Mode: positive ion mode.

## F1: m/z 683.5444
> 30 %: 353.2647 [C19H38NaO4+] | 10–30 %: 351.2520	354.2695 | ≤ 10 %: 355.2725	573.4857
Identity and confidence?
Composition C38H76NaO8+; not identified further. Confidence 0.95. Eluted at 10.5 min.

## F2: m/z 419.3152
> 30 %: 165.0909 [C10H13O2+] | 10–30 %: 164.0824 [C10H12O2+•]	166.0942 | ≤ 10 %: 137.0962 [C9H13O+]
Which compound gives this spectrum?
Ion formula probably C26H43O4+. Confidence 0.77. Eluted at 10.7 min.

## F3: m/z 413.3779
> 30 %: 149.0963 [C10H13O+]	189.1271 [C13H17O+] | 10–30 %: 150.0994	175.1114 [C12H15O+] | ≤ 10 %: 174.1045	190.1306	203.1440 [C14H19O+]
Which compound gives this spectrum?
Composition C29H49O+; not identified further. Confidence 1.00. Eluted at 11.0 min.

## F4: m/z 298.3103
> 30 %: 298.3100 [precursor] | 10–30 %: 116.1060 [C6H14NO+] | ≤ 10 %: 93.0684	102.0917 [C5H12NO+]	115.9636	123.0798	243.1724
What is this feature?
Likely formula C19H39NO ([M+H]+, ion C19H40NO+). Confidence 0.91. Eluted at 12.7 min.
Chance of each structure for C19H39NO [M+H]+: Tridemorph, CCCCCCCCCCCCCN1CC(C)OC(C)C1: 30%; N-methyloctadecanamide, CCCCCCCCCCCCCCCCCC(=O)NC: 5%; nonadecanamide, CCCCCCCCCCCCCCCCCCC(N)=O: 4%; none of these: 61%

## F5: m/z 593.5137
> 30 %: 310.3106	313.2745 [C19H37O3+]	314.2776	337.2733 [C21H37O3+] | 10–30 %: 109.1009 [C8H13+]	123.1162 [C9H15+]	239.2356 [C16H31O+]	245.2305	263.2375 [C18H31O+]	338.2773 | ≤ 10 %: 95.0722	95.0872	147.1208	151.1428	163.1498	177.1621	189.1606	312.3203	327.3347	334.2444	575.4965	576.5025
Best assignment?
Likely formula C37H68O5 ([M+H]+, ion C37H69O5+). Confidence 0.97. Eluted at 14.8 min.

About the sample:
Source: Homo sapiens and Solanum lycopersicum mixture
Mass spectrometer: maXis
Extract: 70/30 methanol/water, SPE Oasis HLB
Material: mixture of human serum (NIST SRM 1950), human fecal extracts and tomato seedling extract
Serum percent: 0
Data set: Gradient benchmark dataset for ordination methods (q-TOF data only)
